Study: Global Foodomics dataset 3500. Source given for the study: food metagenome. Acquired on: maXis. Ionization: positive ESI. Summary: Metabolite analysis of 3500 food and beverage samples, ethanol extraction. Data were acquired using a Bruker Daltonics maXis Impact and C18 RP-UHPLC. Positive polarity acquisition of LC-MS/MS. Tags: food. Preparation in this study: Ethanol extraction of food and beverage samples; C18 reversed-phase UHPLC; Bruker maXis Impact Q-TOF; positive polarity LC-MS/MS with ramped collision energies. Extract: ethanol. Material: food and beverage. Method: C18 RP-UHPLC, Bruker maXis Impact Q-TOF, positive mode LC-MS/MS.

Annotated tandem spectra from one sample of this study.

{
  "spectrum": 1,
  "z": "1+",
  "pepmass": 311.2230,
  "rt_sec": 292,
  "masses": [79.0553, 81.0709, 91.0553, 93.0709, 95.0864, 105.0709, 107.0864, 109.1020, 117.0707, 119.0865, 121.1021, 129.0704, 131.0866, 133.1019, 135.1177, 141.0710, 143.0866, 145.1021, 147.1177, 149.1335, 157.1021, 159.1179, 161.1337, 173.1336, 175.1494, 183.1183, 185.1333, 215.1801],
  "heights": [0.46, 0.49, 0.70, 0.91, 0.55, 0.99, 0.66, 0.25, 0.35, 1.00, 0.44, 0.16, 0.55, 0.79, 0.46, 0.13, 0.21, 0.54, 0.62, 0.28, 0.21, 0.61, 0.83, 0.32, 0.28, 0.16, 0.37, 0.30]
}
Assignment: Likely formula C18H30O4 ([M+H]+, ion C18H31O4+).
Fragment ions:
- 215.1801 = C16H23+ (C2H8O4 lost)
- 175.1494 = C13H19+
- 161.1337 = C12H17+
- 159.1179 = C12H15+
- 157.1021 = C12H13+
- 149.1335 = C11H17+
- 147.1177 = C11H15+
- 145.1021 = C11H13+
- 143.0866 = C11H11+
- 141.0710 = C11H9+
- 135.1177 = C10H15+
- 133.1019 = C10H13+
- 131.0866 = C10H11+
- 129.0704 = C10H9+
- 121.1021 = C9H13+
- 119.0865 = C9H11+
- 117.0707 = C9H9+
- 109.1020 = C8H13+
- 107.0864 = C8H11+
- 105.0709 = C8H9+
- 95.0864 = C7H11+
- 93.0709 = C7H9+
- 91.0553 = C7H7+
- 81.0709 = C6H9+
- 79.0553 = C6H7+

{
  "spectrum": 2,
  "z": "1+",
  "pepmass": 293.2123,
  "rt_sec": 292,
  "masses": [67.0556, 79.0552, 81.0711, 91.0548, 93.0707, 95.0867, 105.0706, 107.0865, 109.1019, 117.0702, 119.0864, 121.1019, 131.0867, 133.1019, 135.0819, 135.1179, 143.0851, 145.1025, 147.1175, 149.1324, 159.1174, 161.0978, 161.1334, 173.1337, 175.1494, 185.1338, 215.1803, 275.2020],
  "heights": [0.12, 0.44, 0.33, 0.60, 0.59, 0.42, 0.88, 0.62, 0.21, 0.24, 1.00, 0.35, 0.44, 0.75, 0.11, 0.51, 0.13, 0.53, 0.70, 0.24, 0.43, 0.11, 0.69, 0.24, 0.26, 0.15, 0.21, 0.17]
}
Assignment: Likely formula C18H28O3 ([M+H]+, ion C18H29O3+).
Fragment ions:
- 275.2020 = C18H27O2+ (H2O lost)
- 215.1803 = C16H23+ (C2H6O3 lost)
- 175.1494 = C13H19+
- 173.1337 = C13H17+
- 161.1334 = C12H17+
- 161.0978 = C11H13O+
- 159.1174 = C12H15+
- 147.1175 = C11H15+
- 145.1025 = C11H13+
- 135.1179 = C10H15+
- 135.0819 = C9H11O+
- 133.1019 = C10H13+
- 131.0867 = C10H11+
- 121.1019 = C9H13+
- 119.0864 = C9H11+
- 117.0702 = C9H9+
- 109.1019 = C8H13+
- 107.0865 = C8H11+
- 105.0706 = C8H9+
- 95.0867 = C7H11+
- 93.0707 = C7H9+
- 91.0548 = C7H7+
- 81.0711 = C6H9+
- 79.0552 = C6H7+
- 67.0556 = C5H7+

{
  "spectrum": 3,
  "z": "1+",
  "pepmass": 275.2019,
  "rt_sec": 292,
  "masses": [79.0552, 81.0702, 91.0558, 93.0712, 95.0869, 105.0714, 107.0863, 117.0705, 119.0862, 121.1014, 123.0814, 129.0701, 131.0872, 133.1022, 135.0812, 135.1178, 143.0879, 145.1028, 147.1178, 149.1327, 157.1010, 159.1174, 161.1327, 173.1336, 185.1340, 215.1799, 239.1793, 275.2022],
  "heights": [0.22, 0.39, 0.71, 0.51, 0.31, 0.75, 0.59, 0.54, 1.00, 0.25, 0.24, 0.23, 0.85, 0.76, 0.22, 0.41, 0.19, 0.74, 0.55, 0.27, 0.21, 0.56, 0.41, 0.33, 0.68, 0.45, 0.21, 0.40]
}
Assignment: The ion is C18H27O2+.
Fragment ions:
- 275.2022 = precursor
- 215.1799 = C16H23+ (C2H4O2 lost)
- 185.1340 = C14H17+ (C4H10O2 lost)
- 173.1336 = C13H17+
- 159.1174 = C12H15+
- 149.1327 = C11H17+
- 147.1178 = C11H15+
- 145.1028 = C11H13+
- 135.1178 = C10H15+
- 135.0812 = C9H11O+
- 133.1022 = C10H13+
- 131.0872 = C10H11+
- 129.0701 = C10H9+
- 121.1014 = C9H13+
- 119.0862 = C9H11+
- 117.0705 = C9H9+
- 107.0863 = C8H11+
- 105.0714 = C8H9+
- 95.0869 = C7H11+
- 93.0712 = C7H9+
- 91.0558 = C7H7+
- 81.0702 = C6H9+
- 79.0552 = C6H7+

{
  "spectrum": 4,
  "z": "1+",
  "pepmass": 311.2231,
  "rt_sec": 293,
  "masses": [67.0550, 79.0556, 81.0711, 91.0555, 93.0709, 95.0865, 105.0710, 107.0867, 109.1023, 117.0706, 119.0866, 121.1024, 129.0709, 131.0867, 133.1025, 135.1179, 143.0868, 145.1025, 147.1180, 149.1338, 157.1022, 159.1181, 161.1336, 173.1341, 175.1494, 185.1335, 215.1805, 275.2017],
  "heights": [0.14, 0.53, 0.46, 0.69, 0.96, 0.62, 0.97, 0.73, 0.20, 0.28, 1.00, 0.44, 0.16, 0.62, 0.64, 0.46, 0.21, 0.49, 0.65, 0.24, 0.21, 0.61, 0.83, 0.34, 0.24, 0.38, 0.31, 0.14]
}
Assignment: Likely formula C18H30O4 ([M+H]+, ion C18H31O4+).
Fragment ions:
- 275.2017 = C18H27O2+ (2 H2O lost)
- 215.1805 = C16H23+ (C2H8O4 lost)
- 175.1494 = C13H19+
- 161.1336 = C12H17+
- 159.1181 = C12H15+
- 157.1022 = C12H13+
- 149.1338 = C11H17+
- 147.1180 = C11H15+
- 145.1025 = C11H13+
- 143.0868 = C11H11+
- 135.1179 = C10H15+
- 133.1025 = C10H13+
- 131.0867 = C10H11+
- 129.0709 = C10H9+
- 121.1024 = C9H13+
- 119.0866 = C9H11+
- 117.0706 = C9H9+
- 109.1023 = C8H13+
- 107.0867 = C8H11+
- 105.0710 = C8H9+
- 95.0865 = C7H11+
- 93.0709 = C7H9+
- 91.0555 = C7H7+
- 81.0711 = C6H9+
- 79.0556 = C6H7+
- 67.0550 = C5H7+

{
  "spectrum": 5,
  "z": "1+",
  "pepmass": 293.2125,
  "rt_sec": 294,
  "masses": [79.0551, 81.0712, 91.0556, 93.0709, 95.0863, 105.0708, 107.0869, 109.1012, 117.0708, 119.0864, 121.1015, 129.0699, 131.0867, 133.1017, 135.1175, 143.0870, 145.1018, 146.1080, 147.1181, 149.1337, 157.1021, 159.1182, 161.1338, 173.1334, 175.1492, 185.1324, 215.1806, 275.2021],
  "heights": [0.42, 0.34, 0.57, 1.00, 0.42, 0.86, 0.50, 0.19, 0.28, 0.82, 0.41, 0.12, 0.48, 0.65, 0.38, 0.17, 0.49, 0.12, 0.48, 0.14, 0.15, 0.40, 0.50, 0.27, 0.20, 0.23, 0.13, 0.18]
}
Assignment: Likely formula C18H28O3 ([M+H]+, ion C18H29O3+).
Fragment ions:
- 275.2021 = C18H27O2+ (H2O lost)
- 215.1806 = C16H23+ (C2H6O3 lost)
- 175.1492 = C13H19+
- 173.1334 = C13H17+
- 161.1338 = C12H17+
- 159.1182 = C12H15+
- 157.1021 = C12H13+
- 149.1337 = C11H17+
- 147.1181 = C11H15+
- 145.1018 = C11H13+
- 143.0870 = C11H11+
- 135.1175 = C10H15+
- 133.1017 = C10H13+
- 131.0867 = C10H11+
- 121.1015 = C9H13+
- 119.0864 = C9H11+
- 117.0708 = C9H9+
- 109.1012 = C8H13+
- 107.0869 = C8H11+
- 105.0708 = C8H9+
- 95.0863 = C7H11+
- 93.0709 = C7H9+
- 91.0556 = C7H7+
- 81.0712 = C6H9+
- 79.0551 = C6H7+

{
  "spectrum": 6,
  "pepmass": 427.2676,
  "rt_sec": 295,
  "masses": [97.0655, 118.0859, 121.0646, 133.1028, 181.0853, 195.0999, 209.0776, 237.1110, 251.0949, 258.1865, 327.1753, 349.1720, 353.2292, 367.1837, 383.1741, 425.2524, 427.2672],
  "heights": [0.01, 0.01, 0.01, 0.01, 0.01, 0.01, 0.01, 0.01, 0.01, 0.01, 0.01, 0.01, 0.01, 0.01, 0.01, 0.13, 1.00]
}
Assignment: No annotation.

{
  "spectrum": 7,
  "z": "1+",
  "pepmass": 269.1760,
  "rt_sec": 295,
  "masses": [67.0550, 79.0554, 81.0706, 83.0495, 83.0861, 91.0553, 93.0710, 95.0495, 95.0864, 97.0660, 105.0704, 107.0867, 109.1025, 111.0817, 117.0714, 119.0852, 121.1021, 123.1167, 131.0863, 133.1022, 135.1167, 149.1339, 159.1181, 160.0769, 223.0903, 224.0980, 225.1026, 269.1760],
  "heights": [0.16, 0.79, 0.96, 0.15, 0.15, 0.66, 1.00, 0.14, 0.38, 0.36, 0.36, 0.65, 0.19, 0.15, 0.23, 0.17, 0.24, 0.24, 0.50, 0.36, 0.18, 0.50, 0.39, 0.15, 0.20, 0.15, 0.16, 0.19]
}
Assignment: The ion is C15H25O4+.
Fragment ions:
- 269.1760 = precursor
- 159.1181 = C12H15+
- 149.1339 = C11H17+
- 133.1022 = C10H13+
- 131.0863 = C10H11+
- 121.1021 = C9H13+
- 117.0714 = C9H9+
- 111.0817 = C7H11O+
- 109.1025 = C8H13+
- 107.0867 = C8H11+
- 105.0704 = C8H9+
- 97.0660 = C6H9O+
- 95.0864 = C7H11+
- 95.0495 = C6H7O+
- 93.0710 = C7H9+
- 91.0553 = C7H7+
- 83.0861 = C6H11+
- 83.0495 = C5H7O+
- 81.0706 = C6H9+
- 79.0554 = C6H7+
- 67.0550 = C5H7+

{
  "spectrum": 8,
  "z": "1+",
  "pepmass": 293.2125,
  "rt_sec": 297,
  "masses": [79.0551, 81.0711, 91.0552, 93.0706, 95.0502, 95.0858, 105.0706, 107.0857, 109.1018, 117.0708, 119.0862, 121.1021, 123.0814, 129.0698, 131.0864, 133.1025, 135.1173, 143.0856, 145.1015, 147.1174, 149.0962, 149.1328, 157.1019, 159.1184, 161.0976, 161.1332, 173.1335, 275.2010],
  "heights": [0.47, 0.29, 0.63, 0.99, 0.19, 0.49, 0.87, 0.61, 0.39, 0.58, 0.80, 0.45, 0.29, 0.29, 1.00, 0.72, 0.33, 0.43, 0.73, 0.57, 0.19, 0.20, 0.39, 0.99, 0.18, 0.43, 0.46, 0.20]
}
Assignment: The ion is C18H29O3+.
Fragment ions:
- 173.1335 = C13H17+
- 161.1332 = C12H17+
- 161.0976 = C11H13O+
- 159.1184 = C12H15+
- 157.1019 = C12H13+
- 149.1328 = C11H17+
- 147.1174 = C11H15+
- 145.1015 = C11H13+
- 135.1173 = C10H15+
- 133.1025 = C10H13+
- 131.0864 = C10H11+
- 121.1021 = C9H13+
- 119.0862 = C9H11+
- 117.0708 = C9H9+
- 109.1018 = C8H13+
- 107.0857 = C8H11+
- 105.0706 = C8H9+
- 95.0858 = C7H11+
- 95.0502 = C6H7O+
- 93.0706 = C7H9+
- 91.0552 = C7H7+
- 81.0711 = C6H9+
- 79.0551 = C6H7+

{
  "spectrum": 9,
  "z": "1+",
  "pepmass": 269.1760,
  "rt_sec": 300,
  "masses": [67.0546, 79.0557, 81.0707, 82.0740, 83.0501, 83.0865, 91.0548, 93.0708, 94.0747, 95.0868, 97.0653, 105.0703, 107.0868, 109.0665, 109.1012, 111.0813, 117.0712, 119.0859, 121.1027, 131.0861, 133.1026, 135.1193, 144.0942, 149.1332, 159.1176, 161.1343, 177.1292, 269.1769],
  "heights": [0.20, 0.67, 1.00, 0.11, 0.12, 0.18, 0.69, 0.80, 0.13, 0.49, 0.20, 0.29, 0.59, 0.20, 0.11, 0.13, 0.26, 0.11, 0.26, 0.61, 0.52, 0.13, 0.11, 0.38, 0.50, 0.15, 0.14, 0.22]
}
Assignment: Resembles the [M+H]+ spectrum of 3-methylidene-4-[(E)-3-methyl-4-(4-methyl-5-oxooxolan-2-yl)but-2-enyl]oxolan-2-one (C=C1C(=O)OCC1CC=C(C)CC1CC(C)C(=O)O1, m/z 265.1434); the precursor differs by +H4. Likely C15H24O4, observed as [M+H]+. The link is tentative.
Fragment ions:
- 269.1769 = precursor
- 177.1292 = C12H17O+ (C3H8O3 lost)
- 161.1343 = C12H17+
- 159.1176 = C12H15+
- 149.1332 = C11H17+
- 144.0942 = C11H12+•
- 133.1026 = C10H13+
- 131.0861 = C10H11+
- 121.1027 = C9H13+
- 119.0859 = C9H11+
- 117.0712 = C9H9+
- 109.1012 = C8H13+
- 109.0665 = C7H9O+
- 107.0868 = C8H11+
- 105.0703 = C8H9+
- 97.0653 = C6H9O+
- 95.0868 = C7H11+
- 93.0708 = C7H9+
- 91.0548 = C7H7+
- 83.0865 = C6H11+
- 81.0707 = C6H9+
- 79.0557 = C6H7+
- 67.0546 = C5H7+

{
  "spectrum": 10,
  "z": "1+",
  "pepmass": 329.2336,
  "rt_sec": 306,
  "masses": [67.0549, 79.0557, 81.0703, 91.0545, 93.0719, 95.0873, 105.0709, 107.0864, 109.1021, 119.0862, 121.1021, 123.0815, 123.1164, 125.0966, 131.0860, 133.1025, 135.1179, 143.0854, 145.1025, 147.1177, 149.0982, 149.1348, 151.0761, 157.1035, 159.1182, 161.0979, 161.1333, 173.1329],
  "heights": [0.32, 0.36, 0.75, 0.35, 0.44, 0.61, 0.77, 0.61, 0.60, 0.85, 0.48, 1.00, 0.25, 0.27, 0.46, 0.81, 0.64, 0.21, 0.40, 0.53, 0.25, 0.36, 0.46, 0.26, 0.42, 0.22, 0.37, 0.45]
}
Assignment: Likely formula C18H32O5 ([M+H]+, ion C18H33O5+).
Fragment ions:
- 173.1329 = C13H17+
- 161.1333 = C12H17+
- 161.0979 = C11H13O+
- 159.1182 = C12H15+
- 157.1035 = C12H13+
- 151.0761 = C9H11O2+
- 149.0982 = C10H13O+
- 147.1177 = C11H15+
- 145.1025 = C11H13+
- 135.1179 = C10H15+
- 133.1025 = C10H13+
- 131.0860 = C10H11+
- 125.0966 = C8H13O+
- 121.1021 = C9H13+
- 119.0862 = C9H11+
- 109.1021 = C8H13+
- 107.0864 = C8H11+
- 105.0709 = C8H9+
- 91.0545 = C7H7+
- 81.0703 = C6H9+
- 79.0557 = C6H7+
- 67.0549 = C5H7+
Candidates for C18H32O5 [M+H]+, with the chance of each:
- CCCCCC1CCCCCC(O)CC(O)C(O)C=CC(=O)O1 (0.23)
- Aspicilin, CC1CCCCCCCCCCC(O)C(O)C(O)C=CC(=O)O1 (0.03)
- something else (0.74)

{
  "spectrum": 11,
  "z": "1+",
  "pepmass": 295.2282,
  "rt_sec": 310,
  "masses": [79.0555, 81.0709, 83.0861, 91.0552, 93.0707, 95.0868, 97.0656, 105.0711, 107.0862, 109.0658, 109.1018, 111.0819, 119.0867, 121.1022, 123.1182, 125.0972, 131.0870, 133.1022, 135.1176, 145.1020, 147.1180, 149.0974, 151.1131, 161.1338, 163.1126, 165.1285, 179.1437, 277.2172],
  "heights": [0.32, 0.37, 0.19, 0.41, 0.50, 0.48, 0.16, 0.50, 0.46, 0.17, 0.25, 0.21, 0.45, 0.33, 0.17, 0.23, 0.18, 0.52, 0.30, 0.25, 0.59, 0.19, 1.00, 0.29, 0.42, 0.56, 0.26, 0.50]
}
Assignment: The ion is C18H31O3+.
Fragment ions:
- 277.2172 = C18H29O2+ (H2O lost)
- 179.1437 = C12H19O+
- 165.1285 = C11H17O+
- 163.1126 = C11H15O+
- 161.1338 = C12H17+
- 151.1131 = C10H15O+
- 149.0974 = C10H13O+
- 147.1180 = C11H15+
- 145.1020 = C11H13+
- 135.1176 = C10H15+
- 133.1022 = C10H13+
- 131.0870 = C10H11+
- 125.0972 = C8H13O+
- 123.1182 = C9H15+
- 121.1022 = C9H13+
- 119.0867 = C9H11+
- 111.0819 = C7H11O+
- 109.1018 = C8H13+
- 109.0658 = C7H9O+
- 107.0862 = C8H11+
- 105.0711 = C8H9+
- 97.0656 = C6H9O+
- 95.0868 = C7H11+
- 93.0707 = C7H9+
- 91.0552 = C7H7+
- 83.0861 = C6H11+
- 81.0709 = C6H9+
- 79.0555 = C6H7+

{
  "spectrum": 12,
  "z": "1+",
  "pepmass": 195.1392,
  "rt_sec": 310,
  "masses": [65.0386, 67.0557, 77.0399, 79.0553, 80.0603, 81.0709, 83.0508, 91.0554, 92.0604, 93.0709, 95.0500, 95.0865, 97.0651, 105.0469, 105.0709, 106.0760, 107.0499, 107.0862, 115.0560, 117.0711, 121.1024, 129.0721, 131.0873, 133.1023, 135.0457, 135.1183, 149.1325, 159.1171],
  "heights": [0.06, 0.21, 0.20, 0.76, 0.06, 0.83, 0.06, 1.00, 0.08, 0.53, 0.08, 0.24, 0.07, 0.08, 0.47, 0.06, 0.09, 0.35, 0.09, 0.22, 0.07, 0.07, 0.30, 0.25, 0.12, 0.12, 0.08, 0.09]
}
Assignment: The ion is C12H19O2+.
Fragment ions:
- 135.1183 = C10H15+ (C2H4O2 lost)
- 133.1023 = C10H13+ (C2H6O2 lost)
- 131.0873 = C10H11+ (C2H8O2 lost)
- 121.1024 = C9H13+ (C3H6O2 lost)
- 117.0711 = C9H9+ (C3H10O2 lost)
- 115.0560 = C9H7+ (C3H12O2 lost)
- 107.0862 = C8H11+ (C4H8O2 lost)
- 107.0499 = C7H7O+ (C5H12O lost)
- 105.0709 = C8H9+ (C4H10O2 lost)
- 97.0651 = C6H9O+ (C6H10O lost)
- 95.0865 = C7H11+
- 95.0500 = C6H7O+
- 93.0709 = C7H9+
- 91.0554 = C7H7+
- 83.0508 = C5H7O+
- 81.0709 = C6H9+
- 79.0553 = C6H7+
- 77.0399 = C6H5+
- 67.0557 = C5H7+
- 65.0386 = C5H5+

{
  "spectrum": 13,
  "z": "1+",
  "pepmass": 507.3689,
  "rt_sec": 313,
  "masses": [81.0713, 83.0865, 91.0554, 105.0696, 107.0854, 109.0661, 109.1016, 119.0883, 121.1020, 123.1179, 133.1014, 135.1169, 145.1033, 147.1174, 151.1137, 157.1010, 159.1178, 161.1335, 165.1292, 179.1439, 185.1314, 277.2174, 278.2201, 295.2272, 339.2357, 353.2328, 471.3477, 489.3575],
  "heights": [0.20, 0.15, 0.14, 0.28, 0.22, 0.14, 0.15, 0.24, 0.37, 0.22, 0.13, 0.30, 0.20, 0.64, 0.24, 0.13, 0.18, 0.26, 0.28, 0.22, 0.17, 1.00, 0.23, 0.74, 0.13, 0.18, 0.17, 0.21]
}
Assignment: The ion is C30H51O6+.
Fragment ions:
- 277.2174 = C18H29O2+
- 179.1439 = C12H19O+
- 165.1292 = C11H17O+
- 161.1335 = C12H17+
- 159.1178 = C12H15+
- 151.1137 = C10H15O+
- 147.1174 = C11H15+
- 145.1033 = C11H13+
- 133.1014 = C10H13+
- 123.1179 = C9H15+
- 121.1020 = C9H13+
- 109.1016 = C8H13+
- 109.0661 = C7H9O+
- 107.0854 = C8H11+
- 91.0554 = C7H7+
- 83.0865 = C6H11+
- 81.0713 = C6H9+

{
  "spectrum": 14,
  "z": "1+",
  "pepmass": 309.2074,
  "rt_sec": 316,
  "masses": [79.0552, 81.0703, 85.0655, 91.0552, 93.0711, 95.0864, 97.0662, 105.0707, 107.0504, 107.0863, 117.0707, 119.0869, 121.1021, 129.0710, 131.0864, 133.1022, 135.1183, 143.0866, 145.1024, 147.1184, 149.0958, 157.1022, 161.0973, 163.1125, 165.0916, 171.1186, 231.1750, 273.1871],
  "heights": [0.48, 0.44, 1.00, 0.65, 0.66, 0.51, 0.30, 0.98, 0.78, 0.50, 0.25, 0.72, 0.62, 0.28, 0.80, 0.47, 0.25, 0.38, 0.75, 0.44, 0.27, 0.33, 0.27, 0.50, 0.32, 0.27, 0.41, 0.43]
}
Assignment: The ion is C18H29O4+.
Fragment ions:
- 273.1871 = C18H25O2+ (2 H2O lost)
- 231.1750 = C16H23O+ (C2H6O3 lost)
- 165.0916 = C10H13O2+
- 163.1125 = C11H15O+
- 161.0973 = C11H13O+
- 157.1022 = C12H13+
- 147.1184 = C11H15+
- 145.1024 = C11H13+
- 143.0866 = C11H11+
- 135.1183 = C10H15+
- 133.1022 = C10H13+
- 131.0864 = C10H11+
- 129.0710 = C10H9+
- 121.1021 = C9H13+
- 119.0869 = C9H11+
- 117.0707 = C9H9+
- 107.0863 = C8H11+
- 107.0504 = C7H7O+
- 105.0707 = C8H9+
- 97.0662 = C6H9O+
- 95.0864 = C7H11+
- 93.0711 = C7H9+
- 91.0552 = C7H7+
- 85.0655 = C5H9O+
- 81.0703 = C6H9+
- 79.0552 = C6H7+

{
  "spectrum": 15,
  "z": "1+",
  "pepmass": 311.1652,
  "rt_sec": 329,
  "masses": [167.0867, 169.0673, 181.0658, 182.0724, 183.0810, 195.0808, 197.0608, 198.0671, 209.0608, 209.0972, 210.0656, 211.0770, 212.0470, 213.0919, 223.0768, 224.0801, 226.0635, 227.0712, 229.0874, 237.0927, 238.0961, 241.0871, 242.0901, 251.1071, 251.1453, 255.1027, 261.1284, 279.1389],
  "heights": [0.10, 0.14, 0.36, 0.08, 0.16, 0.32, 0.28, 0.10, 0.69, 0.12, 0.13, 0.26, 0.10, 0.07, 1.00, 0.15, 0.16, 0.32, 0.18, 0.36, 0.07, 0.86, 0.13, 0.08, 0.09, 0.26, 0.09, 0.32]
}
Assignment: Likely formula C20H22O3 ([M+H]+, ion C20H23O3+).
Fragment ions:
- 279.1389 = C19H19O2+ (CH4O lost)
- 261.1284 = C19H17O+ (CH6O2 lost)
- 255.1027 = C16H15O3+ (C4H8 lost)
- 251.1453 = C18H19O+ (C2H4O2 lost)
- 241.0871 = C15H13O3+ (C5H10 lost)
- 237.0927 = C16H13O2+ (C4H10O lost)
- 229.0874 = C14H13O3+ (C6H10 lost)
- 227.0712 = C14H11O3+ (C6H12 lost)
- 226.0635 = C14H10O3+•
- 223.0768 = C15H11O2+ (C5H12O lost)
- 213.0919 = C14H13O2+ (C6H10O lost)
- 211.0770 = C14H11O2+
- 209.0972 = C15H13O+
- 209.0608 = C14H9O2+
- 197.0608 = C13H9O2+
- 195.0808 = C14H11O+
- 183.0810 = C13H11O+
- 181.0658 = C13H9O+
- 169.0673 = C12H9O+
- 167.0867 = C13H11+
Candidates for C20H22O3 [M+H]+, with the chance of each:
- COc1cc2cc(c1O)-c1cc(ccc1O)CCC=CCCC2 (in silico) (0.11)
- COc1cc2cc3c1OC(CCCC2)CCc1ccc(O)c-3c1 (0.08)
- COc1cc2cc3c1OC(CCCc1ccc(O)c-3c1)CCC2 (0.07)
- COc1c(O)cc2cc1-c1cc(ccc1O)CCC=CCCC2 (in silico) (0.06)
- something else (0.68)

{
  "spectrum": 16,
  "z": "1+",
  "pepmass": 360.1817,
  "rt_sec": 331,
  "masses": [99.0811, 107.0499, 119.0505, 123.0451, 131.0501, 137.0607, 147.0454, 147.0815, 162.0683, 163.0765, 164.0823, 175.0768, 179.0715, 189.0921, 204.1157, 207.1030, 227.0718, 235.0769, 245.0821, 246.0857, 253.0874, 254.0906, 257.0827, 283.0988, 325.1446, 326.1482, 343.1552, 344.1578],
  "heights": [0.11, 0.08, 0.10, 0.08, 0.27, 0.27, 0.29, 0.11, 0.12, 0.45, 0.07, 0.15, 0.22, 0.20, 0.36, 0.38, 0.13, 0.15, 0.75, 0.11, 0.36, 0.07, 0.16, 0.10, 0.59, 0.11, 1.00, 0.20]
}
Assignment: The ion is C20H26NO5+.
Fragment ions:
- 343.1552 = C20H23O5+ (NH3 lost)
- 325.1446 = C20H21O4+ (H2O + NH3 lost)
- 283.0988 = C17H15O4+ (C3H11NO lost)
- 257.0827 = C15H13O4+
- 245.0821 = C14H13O4+
- 227.0718 = C14H11O3+
- 207.1030 = C12H15O3+
- 204.1157 = C13H16O2+•
- 189.0921 = C12H13O2+
- 179.0715 = C10H11O3+
- 175.0768 = C11H11O2+
- 163.0765 = C10H11O2+
- 162.0683 = C10H10O2+•
- 147.0815 = C10H11O+
- 147.0454 = C9H7O2+
- 137.0607 = C8H9O2+
- 131.0501 = C9H7O+
- 123.0451 = C7H7O2+
- 119.0505 = C8H7O+
- 107.0499 = C7H7O+
- 99.0811 = C6H11O+

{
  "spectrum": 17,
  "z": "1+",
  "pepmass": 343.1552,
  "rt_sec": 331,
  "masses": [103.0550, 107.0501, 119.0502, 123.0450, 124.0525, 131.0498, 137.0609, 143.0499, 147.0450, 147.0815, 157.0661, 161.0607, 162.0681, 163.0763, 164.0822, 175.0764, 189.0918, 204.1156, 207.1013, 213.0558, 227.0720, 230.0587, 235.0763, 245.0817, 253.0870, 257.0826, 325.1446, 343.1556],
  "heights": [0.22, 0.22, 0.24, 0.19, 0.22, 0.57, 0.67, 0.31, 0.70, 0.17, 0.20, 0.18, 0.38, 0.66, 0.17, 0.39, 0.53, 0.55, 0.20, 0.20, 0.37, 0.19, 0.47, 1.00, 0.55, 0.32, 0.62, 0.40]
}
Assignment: The ion is C20H23O5+.
Fragment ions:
- 343.1556 = precursor
- 325.1446 = C20H21O4+ (H2O lost)
- 257.0826 = C15H13O4+ (C5H10O lost)
- 253.0870 = C16H13O3+ (C4H10O2 lost)
- 245.0817 = C14H13O4+ (C6H10O lost)
- 230.0587 = C13H10O4+•
- 227.0720 = C14H11O3+
- 213.0558 = C13H9O3+
- 204.1156 = C13H16O2+•
- 189.0918 = C12H13O2+
- 175.0764 = C11H11O2+
- 163.0763 = C10H11O2+
- 162.0681 = C10H10O2+•
- 161.0607 = C10H9O2+
- 157.0661 = C11H9O+
- 147.0815 = C10H11O+
- 147.0450 = C9H7O2+
- 143.0499 = C10H7O+
- 137.0609 = C8H9O2+
- 131.0498 = C9H7O+
- 124.0525 = C7H8O2+•
- 123.0450 = C7H7O2+
- 119.0502 = C8H7O+
- 107.0501 = C7H7O+
- 103.0550 = C8H7+

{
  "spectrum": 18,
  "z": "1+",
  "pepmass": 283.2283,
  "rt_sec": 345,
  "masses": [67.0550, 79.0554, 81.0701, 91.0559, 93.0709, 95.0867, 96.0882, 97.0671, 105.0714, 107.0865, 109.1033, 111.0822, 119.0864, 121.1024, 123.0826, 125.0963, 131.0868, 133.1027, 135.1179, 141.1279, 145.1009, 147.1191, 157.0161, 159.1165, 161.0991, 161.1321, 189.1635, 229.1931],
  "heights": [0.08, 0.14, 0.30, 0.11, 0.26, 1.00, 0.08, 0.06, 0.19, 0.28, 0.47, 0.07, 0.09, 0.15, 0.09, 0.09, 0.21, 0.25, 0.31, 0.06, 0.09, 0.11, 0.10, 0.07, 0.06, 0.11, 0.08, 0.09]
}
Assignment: The ion is C17H31O3+.
Fragment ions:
- 147.1191 = C11H15+
- 141.1279 = C9H17O+
- 135.1179 = C10H15+
- 133.1027 = C10H13+
- 131.0868 = C10H11+
- 125.0963 = C8H13O+
- 121.1024 = C9H13+
- 119.0864 = C9H11+
- 111.0822 = C7H11O+
- 107.0865 = C8H11+
- 105.0714 = C8H9+
- 95.0867 = C7H11+
- 93.0709 = C7H9+
- 91.0559 = C7H7+
- 81.0701 = C6H9+
- 79.0554 = C6H7+
- 67.0550 = C5H7+

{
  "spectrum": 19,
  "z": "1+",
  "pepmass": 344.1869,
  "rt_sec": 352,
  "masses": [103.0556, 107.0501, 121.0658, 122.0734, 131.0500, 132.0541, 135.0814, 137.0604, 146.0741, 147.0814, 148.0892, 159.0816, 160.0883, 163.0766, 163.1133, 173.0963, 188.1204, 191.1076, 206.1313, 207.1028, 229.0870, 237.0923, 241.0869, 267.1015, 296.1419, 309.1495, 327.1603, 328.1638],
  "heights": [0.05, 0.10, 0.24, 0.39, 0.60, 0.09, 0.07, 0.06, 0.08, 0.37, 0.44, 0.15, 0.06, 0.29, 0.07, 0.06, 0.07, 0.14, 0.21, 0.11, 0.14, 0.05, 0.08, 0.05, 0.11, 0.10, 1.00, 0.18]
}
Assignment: Likely formula C20H22O4 ([M+NH4]+, ion C20H26NO4+).
Fragment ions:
- 327.1603 = C20H23O4+ (NH3 lost)
- 309.1495 = C20H21O3+ (H2O + NH3 lost)
- 296.1419 = C19H20O3+•
- 241.0869 = C15H13O3+
- 229.0870 = C14H13O3+
- 207.1028 = C12H15O3+
- 206.1313 = C13H18O2+•
- 191.1076 = C12H15O2+
- 163.1133 = C11H15O+
- 163.0766 = C10H11O2+
- 159.0816 = C11H11O+
- 148.0892 = C10H12O+•
- 147.0814 = C10H11O+
- 137.0604 = C8H9O2+
- 135.0814 = C9H11O+
- 131.0500 = C9H7O+
- 122.0734 = C8H10O+•
- 121.0658 = C8H9O+
- 107.0501 = C7H7O+
- 103.0556 = C8H7+

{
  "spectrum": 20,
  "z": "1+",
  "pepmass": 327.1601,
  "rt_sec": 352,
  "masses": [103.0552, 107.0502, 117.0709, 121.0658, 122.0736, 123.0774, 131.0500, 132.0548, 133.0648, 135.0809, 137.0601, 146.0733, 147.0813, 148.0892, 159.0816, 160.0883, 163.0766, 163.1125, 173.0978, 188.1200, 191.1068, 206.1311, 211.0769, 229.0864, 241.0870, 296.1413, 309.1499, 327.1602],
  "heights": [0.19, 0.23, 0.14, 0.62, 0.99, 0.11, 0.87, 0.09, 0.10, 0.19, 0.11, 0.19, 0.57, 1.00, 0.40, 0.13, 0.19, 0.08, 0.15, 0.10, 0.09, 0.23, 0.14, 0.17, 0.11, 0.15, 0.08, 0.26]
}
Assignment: The ion is C20H23O4+.
Fragment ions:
- 327.1602 = precursor
- 309.1499 = C20H21O3+ (H2O lost)
- 296.1413 = C19H20O3+•
- 241.0870 = C15H13O3+ (C5H10O lost)
- 229.0864 = C14H13O3+ (C6H10O lost)
- 211.0769 = C14H11O2+
- 206.1311 = C13H18O2+•
- 173.0978 = C12H13O+
- 163.1125 = C11H15O+
- 163.0766 = C10H11O2+
- 159.0816 = C11H11O+
- 148.0892 = C10H12O+•
- 147.0813 = C10H11O+
- 146.0733 = C10H10O+•
- 137.0601 = C8H9O2+
- 135.0809 = C9H11O+
- 131.0500 = C9H7O+
- 122.0736 = C8H10O+•
- 121.0658 = C8H9O+
- 117.0709 = C9H9+
- 107.0502 = C7H7O+
- 103.0552 = C8H7+
